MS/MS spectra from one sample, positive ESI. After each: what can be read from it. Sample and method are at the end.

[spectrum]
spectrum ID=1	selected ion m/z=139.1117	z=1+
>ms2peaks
136.001=4
124.084=10
123.117=23
123.081=32 <C8H11O+ loss of CH4>
123.045=6
118.968=3
118.035=5
116.972=14
113.060=6
109.065=7 <C7H9O+ loss of C2H6>
109.029=6
100.025=9
99.081=25 <C6H11O+ loss of C3H4>
99.045=9
97.065=17 <C6H9O+ loss of C3H6>
96.089=19
95.086=100 <C7H11+ loss of C2H4O>
95.050=10 <C6H7O+ loss of C3H8>
95.009=3
93.070=6 <C7H9+ loss of C2H6O>
86.004=10
85.065=18 <C5H9O+ loss of C4H6>
85.029=10
83.086=18 <C6H11+ loss of C3H4O>
83.050=10 <C5H7O+ loss of C4H8>
81.071=72 <C6H9+ loss of C3H6O>
81.034=10 <C5H5O+ loss of C4H10>
79.055=13 <C6H7+ loss of C3H8O>
72.082=3
71.086=16 <C5H11+ loss of C4H4O>
71.050=27 <C4H7O+ loss of C5H8>
Call: Composition C9H15O+; not identified further. Confidence 0.99. RT 577 s.

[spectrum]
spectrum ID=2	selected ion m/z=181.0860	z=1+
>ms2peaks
165.127=16
165.091=13
147.117=12
137.133=16
137.096=26 <C9H13O+ loss of CO2>
131.974=23
129.055=9 <C6H9O3+ loss of C4H4>
125.096=9 <C8H13O+ loss of C2O2>
123.117=24
123.081=100 <C8H11O+ loss of C2H2O2>
121.101=12
119.086=20 <C9H11+ loss of CH2O3>
118.968=32
115.050=13
113.964=34
113.060=10 <C6H9O2+ loss of C4H4O>
112.052=10
111.044=31 <C6H7O2+ loss of C4H6O>
109.102=30 <C8H13+ loss of C2O3>
109.065=17 <C7H9O+ loss of C3H4O2>
107.086=22 <C8H11+ loss of C2H2O3>
105.070=13 <C8H9+ loss of C2H4O3>
101.060=10 <C5H9O2+ loss of C5H4O>
99.045=7 <C5H7O2+ loss of C5H6O>
97.065=10 <C6H9O+ loss of C4H4O2>
95.086=61 <C7H11+ loss of C3H2O3>
95.050=10 <C6H7O+ loss of C4H6O2>
93.070=10 <C7H9+ loss of C3H4O3>
91.055=9 <C7H7+ loss of C3H6O3>
90.948=8
85.065=12 <C5H9O+ loss of C5H4O2>
83.050=18 <C5H7O+ loss of C5H6O2>
81.071=39 <C6H9+>
79.055=11 <C6H7+>
72.938=8
71.050=9 <C4H7O+>
Call: Composition C10H13O3+; not identified further. Confidence 1.00. RT 580 s.

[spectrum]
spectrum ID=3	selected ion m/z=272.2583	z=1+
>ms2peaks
272.258=43 <C16H34NO2+ precursor>
254.248=100 <C16H32NO+ loss of H2O>
100.076=24 <C5H10NO+>
86.061=14 <C4H8NO+>
Call: Ion C16H34NO2+, likely [M+H]+ of C16H33NO2; structure open. Confidence 0.81. RT 570 s.
Possible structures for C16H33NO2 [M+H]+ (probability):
  CCCCCCCCCCCCN1CCOC(O)C1 (in silico), p=0.11
  none of these, p=0.89

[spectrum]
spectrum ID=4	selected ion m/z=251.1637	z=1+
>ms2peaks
251.164=100 <C15H23O3+ precursor>
233.154=12 <C15H21O2+ loss of H2O>
215.143=8 <C15H19O+ loss of 2 H2O>
205.159=6 <C14H21O+ loss of CH2O2>
193.120=5
191.106=3 <C12H15O2+ loss of C3H8O>
187.148=13 <C14H19+ loss of CH2O2 + H2O>
177.091=7 <C11H13O2+ loss of C4H10O>
175.112=3 <C12H15O+ loss of C3H8O2>
163.075=5 <C10H11O2+ loss of C5H12O>
159.117=5 <C12H15+ loss of C3H8O3>
149.060=7 <C9H9O2+>
147.117=9 <C11H15+>
145.101=9 <C11H13+>
139.112=8 <C9H15O+>
137.060=4 <C8H9O2+>
135.080=6 <C9H11O+>
133.101=7 <C10H13+>
131.086=8 <C10H11+>
123.117=12 <C9H15+>
123.081=6 <C8H11O+>
121.101=17 <C9H13+>
119.086=8 <C9H11+>
111.117=3 <C8H15+>
111.044=4 <C6H7O2+>
109.102=12 <C8H13+>
109.065=3 <C7H9O+>
107.086=13 <C8H11+>
105.070=10 <C8H9+>
97.065=7 <C6H9O+>
95.086=17 <C7H11+>
93.070=10 <C7H9+>
91.055=6 <C7H7+>
83.086=5 <C6H11+>
81.070=11 <C6H9+>
79.055=5 <C6H7+>
Call: Composition C15H23O3+; not identified further. Confidence 1.00. RT 582 s.

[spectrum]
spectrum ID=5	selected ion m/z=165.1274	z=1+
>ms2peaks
165.127=100 <C11H17O+ precursor>
147.117=36 <C11H15+ loss of H2O>
141.091=3
137.133=9 <C10H17+ loss of CO>
137.096=16 <C9H13O+ loss of C2H4>
123.117=18 <C9H15+ loss of C2H2O>
123.081=22 <C8H11O+ loss of C3H6>
121.101=46 <C9H13+ loss of C2H4O>
119.086=21 <C9H11+ loss of C2H6O>
110.105=9
109.102=15 <C8H13+ loss of C3H4O>
109.065=17 <C7H9O+ loss of C4H8>
108.089=3
107.086=58 <C8H11+ loss of C3H6O>
105.070=26 <C8H9+ loss of C3H8O>
97.065=3 <C6H9O+ loss of C5H8>
95.086=41 <C7H11+ loss of C4H6O>
95.050=8 <C6H7O+ loss of C5H10>
93.070=15 <C7H9+ loss of C4H8O>
91.055=9 <C7H7+ loss of C4H10O>
83.050=4 <C5H7O+ loss of C6H10>
81.071=32 <C6H9+ loss of C5H8O>
79.055=9 <C6H7+ loss of C5H10O>
71.050=2
Call: Composition C11H17O+; not identified further. Class: Organooxygen compounds. Confidence 1.00. RT 569 s.

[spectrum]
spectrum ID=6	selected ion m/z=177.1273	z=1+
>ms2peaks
177.127=77 <C12H17O+ precursor>
159.117=100 <C12H15+ loss of H2O>
149.133=25 <C11H17+ loss of CO>
149.096=5 <C10H13O+ loss of C2H4>
144.093=21 <C11H12+•>
135.117=15 <C10H15+ loss of C2H2O>
135.080=12 <C9H11O+ loss of C3H6>
133.101=5 <C10H13+ loss of C2H4O>
131.086=17 <C10H11+ loss of C2H6O>
129.070=6 <C10H9+ loss of C2H8O>
123.081=4 <C8H11O+ loss of C4H6>
121.101=80 <C9H13+ loss of C3H4O>
121.065=6 <C8H9O+ loss of C4H8>
119.086=20 <C9H11+ loss of C3H6O>
117.070=15 <C9H9+ loss of C3H8O>
109.065=3
107.086=32 <C8H11+ loss of C4H6O>
105.070=21 <C8H9+ loss of C4H8O>
95.086=6 <C7H11+ loss of C5H6O>
93.070=16 <C7H9+ loss of C5H8O>
91.055=10 <C7H7+ loss of C5H10O>
83.050=7 <C5H7O+ loss of C7H10>
81.071=5 <C6H9+ loss of C6H8O>
79.055=7 <C6H7+ loss of C6H10O>
Call: Composition C12H17O+; not identified further. Confidence 1.00. RT 575 s.

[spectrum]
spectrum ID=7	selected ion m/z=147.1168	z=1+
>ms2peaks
147.117=100 <C11H15+ precursor>
145.101=5
123.965=5
119.086=77 <C9H11+ loss of C2H4>
117.070=3 <C9H9+ loss of C2H6>
107.086=3
105.070=57 <C8H9+ loss of C3H6>
91.055=16 <C7H7+ loss of C4H8>
79.055=3
Call: Composition C11H15+; not identified further. Confidence 1.00. RT 569 s.

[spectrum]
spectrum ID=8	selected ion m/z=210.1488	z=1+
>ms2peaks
210.149=100 <C12H20NO2+ precursor>
193.122=79 <C12H17O2+ loss of NH3>
192.138=8 <C12H18NO+ loss of H2O>
192.066=6
182.154=47 <C11H20NO+ loss of CO>
175.112=12 <C12H15O+ loss of H2O + NH3>
174.055=7
165.127=31 <C11H17O+ loss of CH3NO>
164.143=14 <C11H18N+ loss of CH2O2>
157.101=4 <C12H13+ loss of 2 H2O + NH3>
150.055=6
147.117=31 <C11H15+ loss of CH5NO2>
146.060=21
137.133=29 <C10H17+ loss of C2H3NO2>
137.096=4 <C9H13O+ loss of C3H7NO>
132.044=10
126.092=3 <C7H12NO+ loss of C5H8O>
123.117=17 <C9H15+ loss of C3H5NO2>
123.081=5 <C8H11O+ loss of C4H9NO>
121.101=12 <C9H13+ loss of C3H7NO2>
119.086=9 <C9H11+ loss of C3H9NO2>
114.092=18 <C6H12NO+ loss of C6H8O>
112.076=4 <C6H10NO+ loss of C6H10O>
109.102=69 <C8H13+>
109.065=4 <C7H9O+>
107.086=33 <C8H11+>
105.070=9 <C8H9+>
100.076=5 <C5H10NO+>
100.040=58 <C4H6NO2+>
95.086=20 <C7H11+>
93.070=11 <C7H9+>
85.029=8 <C4H5O2+>
83.086=5 <C6H11+>
83.013=26 <C4H3O2+>
81.070=18 <C6H9+>
79.055=6 <C6H7+>
Call: Composition C12H20NO2+; not identified further. Confidence 0.93. RT 569 s.

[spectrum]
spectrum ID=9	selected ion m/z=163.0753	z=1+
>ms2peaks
163.075=23 <C10H11O2+ precursor>
145.101=3
135.081=3
135.044=4
133.029=4
121.101=6
117.070=3
107.086=10 <C8H11+ loss of C2O2>
105.070=3
105.034=100 <C7H5O+ loss of C3H6O>
95.050=7 <C6H7O+ loss of C4H4O>
93.070=6 <C7H9+ loss of C3H2O2>
91.055=4
81.071=5 <C6H9+ loss of C4H2O2>
79.055=4 <C6H7+ loss of C4H4O2>
Call: Composition C10H11O2+; not identified further. Confidence 1.00. RT 577 s.

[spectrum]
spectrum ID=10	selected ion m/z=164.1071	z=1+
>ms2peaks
164.107=100 <C10H14NO+ precursor>
136.076=3
123.045=15
122.105=3
119.049=83 <C8H7O+ loss of C2H7N>
118.035=21
113.964=4
109.102=7 <C8H13+ loss of C2HNO>
109.065=5 <C7H9O+ loss of C3H5N>
108.089=5
107.086=5 <C8H11+ loss of C2H3NO>
106.037=12
105.070=7 <C8H9+ loss of C2H5NO>
105.034=8 <C7H5O+ loss of C3H9N>
100.025=41
95.086=3
95.050=3
94.074=3
93.070=14 <C7H9+ loss of C3H5NO>
91.055=6 <C7H7+ loss of C3H7NO>
82.074=3
82.014=3
81.071=3 <C6H9+ loss of C4H5NO>
79.055=18 <C6H7+ loss of C4H7NO>
72.045=41 <C3H6NO+ loss of C7H8>
Call: Ion C10H14NO+, likely [M+H]+ of C10H13NO; structure open. Confidence 0.94. RT 578 s.

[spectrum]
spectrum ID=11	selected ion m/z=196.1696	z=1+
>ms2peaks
196.170=97 <C12H22NO+ precursor>
179.143=5 <C12H19O+ loss of NH3>
178.159=6 <C12H20N+ loss of H2O>
161.132=3
151.148=61 <C11H19+ loss of CH3NO>
126.091=5 <C7H12NO+ loss of C5H10>
123.117=88 <C9H15+ loss of C3H7NO>
121.101=5 <C9H13+ loss of C3H9NO>
113.084=7
112.076=100 <C6H10NO+ loss of C6H12>
109.102=20 <C8H13+ loss of C4H9NO>
97.102=9 <C7H13+ loss of C5H9NO>
95.086=24 <C7H11+>
95.050=15 <C6H7O+>
94.066=8 <C6H8N+>
84.081=14 <C5H10N+>
83.086=6 <C6H11+>
81.070=18 <C6H9+>
Call: Composition C12H22NO+; not identified further. Confidence 1.00. RT 571 s.

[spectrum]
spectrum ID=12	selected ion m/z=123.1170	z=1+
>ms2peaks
123.117=51 <C9H15+ precursor>
95.086=20 <C7H11+ loss of C2H4>
81.070=100 <C6H9+ loss of C3H6>
79.055=10 <C6H7+ loss of C3H8>
79.019=7
Call: Composition C9H15+; not identified further. Confidence 1.00. RT 569 s.

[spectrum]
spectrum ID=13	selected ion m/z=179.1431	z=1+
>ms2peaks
163.123=31
163.112=29 <C11H15O+ loss of CH4>
163.075=9
153.091=7
145.101=14 <C11H13+ loss of CH6O>
140.107=7
139.988=13
139.112=10 <C9H15O+ loss of C3H4>
139.075=9
135.117=38 <C10H15+ loss of C2H4O>
135.081=21 <C9H11O+ loss of C3H8>
125.096=15 <C8H13O+ loss of C4H6>
125.071=10
125.060=9
123.081=69 <C8H11O+ loss of C4H8>
123.044=7
121.101=62 <C9H13+ loss of C3H6O>
121.076=11
121.065=8 <C8H9O+ loss of C4H10>
121.029=10
119.086=7 <C9H11+ loss of C3H8O>
117.070=7 <C9H9+ loss of C3H10O>
116.972=49
111.081=15 <C7H11O+ loss of C5H8>
109.065=11 <C7H9O+ loss of C5H10>
107.086=100 <C8H11+ loss of C4H8O>
107.050=7 <C7H7O+ loss of C5H12>
105.070=13 <C8H9+ loss of C4H10O>
105.034=8
97.065=14 <C6H9O+ loss of C6H10>
95.086=34 <C7H11+ loss of C5H8O>
95.050=8 <C6H7O+ loss of C6H12>
93.070=40 <C7H9+ loss of C5H10O>
91.055=17 <C7H7+ loss of C5H12O>
81.070=23 <C6H9+ loss of C6H10O>
79.055=29 <C6H7+>
Call: Composition C12H19O+; not identified further. Confidence 1.00. RT 579 s.

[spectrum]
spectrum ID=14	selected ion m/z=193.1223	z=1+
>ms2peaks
193.122=50 <C12H17O2+ precursor>
175.148=7
175.112=29 <C12H15O+ loss of H2O>
175.076=6
165.127=49 <C11H17O+ loss of CO>
157.101=9 <C12H13+ loss of 2 H2O>
151.112=12 <C10H15O+ loss of C2H2O>
151.075=7 <C9H11O2+ loss of C3H6>
149.096=8 <C10H13O+ loss of C2H4O>
147.117=100 <C11H15+ loss of CH2O2>
147.081=6 <C10H11O+ loss of C2H6O>
137.096=10 <C9H13O+ loss of C3H4O>
137.060=7 <C8H9O2+ loss of C4H8>
135.081=7 <C9H11O+ loss of C3H6O>
133.101=30 <C10H13+ loss of C2H4O2>
133.065=5 <C9H9O+ loss of C3H8O>
123.117=7 <C9H15+ loss of C3H2O2>
123.081=16 <C8H11O+ loss of C4H6O>
123.044=8 <C7H7O2+ loss of C5H10>
121.101=40 <C9H13+ loss of C3H4O2>
119.086=42 <C9H11+ loss of C3H6O2>
111.044=8 <C6H7O2+ loss of C6H10>
109.102=18 <C8H13+ loss of C4H4O2>
109.065=13 <C7H9O+ loss of C5H8O>
107.086=36 <C8H11+ loss of C4H6O2>
105.070=45 <C8H9+ loss of C4H8O2>
97.065=4 <C6H9O+ loss of C6H8O>
95.086=20 <C7H11+ loss of C5H6O2>
95.050=10 <C6H7O+ loss of C6H10O>
93.070=49 <C7H9+>
91.055=17 <C7H7+>
85.029=7 <C4H5O2+>
83.086=6 <C6H11+>
83.013=6 <C4H3O2+>
81.070=19 <C6H9+>
79.055=23 <C6H7+>
Call: Composition C12H17O2+; not identified further. Confidence 1.00. RT 571 s.

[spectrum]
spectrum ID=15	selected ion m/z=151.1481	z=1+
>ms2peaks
151.148=37 <C11H19+ precursor>
123.117=8 <C9H15+ loss of C2H4>
109.102=93 <C8H13+ loss of C3H6>
95.086=100 <C7H11+ loss of C4H8>
93.070=4
81.071=24 <C6H9+ loss of C5H10>
71.086=7 <C5H11+ loss of C6H8>
Call: Composition C11H19+; not identified further. Confidence 1.00. RT 571 s.

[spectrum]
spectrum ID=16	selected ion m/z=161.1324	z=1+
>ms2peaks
161.133=100 <C12H17+ precursor>
159.117=4
133.101=44 <C10H13+ loss of C2H4>
131.086=4 <C10H11+ loss of C2H6>
119.086=81 <C9H11+ loss of C3H6>
117.070=4 <C9H9+ loss of C3H8>
107.086=3
105.070=49 <C8H9+ loss of C4H8>
93.070=4 <C7H9+ loss of C5H8>
91.055=11 <C7H7+ loss of C5H10>
81.070=6 <C6H9+ loss of C6H8>
79.055=4 <C6H7+ loss of C6H10>
Call: Composition C12H17+; not identified further. Confidence 0.99. RT 572 s.

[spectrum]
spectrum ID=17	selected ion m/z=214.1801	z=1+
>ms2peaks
197.154=19 <C12H21O2+ loss of NH3>
196.170=18 <C12H22NO+ loss of H2O>
179.143=20 <C12H19O+ loss of H2O + NH3>
169.159=7 <C11H21O+ loss of CH3NO>
161.133=10 <C12H17+ loss of 2 H2O + NH3>
151.148=51 <C11H19+ loss of CH5NO2>
139.112=4
137.096=22 <C9H13O+ loss of C3H11NO>
135.117=3
133.101=3
126.092=5 <C7H12NO+ loss of C5H12O>
123.117=68 <C9H15+ loss of C3H9NO2>
123.081=6
121.101=16 <C9H13+ loss of C3H11NO2>
119.086=7 <C9H11+ loss of C3H13NO2>
113.060=7 <C6H9O2+>
112.076=100 <C6H10NO+>
111.081=14 <C7H11O+>
109.102=32 <C8H13+>
109.065=15 <C7H9O+>
107.086=4
97.102=6 <C7H13+>
97.065=4
95.086=54 <C7H11+>
95.050=15 <C6H7O+>
94.066=8 <C6H8N+>
93.070=4
85.065=99 <C5H9O+>
84.081=12 <C5H10N+>
83.086=9 <C6H11+>
81.070=31 <C6H9+>
Call: Composition C12H24NO2+; not identified further. Confidence 0.98. RT 573 s.

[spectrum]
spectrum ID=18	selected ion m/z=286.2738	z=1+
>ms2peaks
286.275=100 <C17H36NO2+ precursor>
271.056=9
268.264=37 <C17H34NO+ loss of H2O>
268.191=1
256.263=40 <C16H34NO+ loss of CH2O>
254.248=1
243.061=2
230.089=2
226.057=2
179.143=2
151.148=2 <C11H19+>
124.112=1
123.117=3 <C9H15+>
123.081=1
118.087=6 <C5H12NO2+>
116.071=2 <C5H10NO2+>
114.092=3 <C6H12NO+>
109.102=2 <C8H13+>
102.092=9 <C5H12NO+>
100.076=4 <C5H10NO+>
95.086=4 <C7H11+>
88.076=12 <C4H10NO+>
86.061=4 <C4H8NO+>
85.065=4 <C5H9O+>
84.081=2
82.066=1
81.071=2 <C6H9+>
71.086=2 <C5H11+>
70.066=5 <C4H8N+>
Call: Composition C17H36NO2+; not identified further. Confidence 0.99. RT 575 s.

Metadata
Species named by the depositors: Streptomyces
MS platform: Q Exactive
Study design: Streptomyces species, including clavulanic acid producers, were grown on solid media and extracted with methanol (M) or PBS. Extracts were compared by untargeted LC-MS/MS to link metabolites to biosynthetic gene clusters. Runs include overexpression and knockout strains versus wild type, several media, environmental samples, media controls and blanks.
Sample: extract: methanol
Study: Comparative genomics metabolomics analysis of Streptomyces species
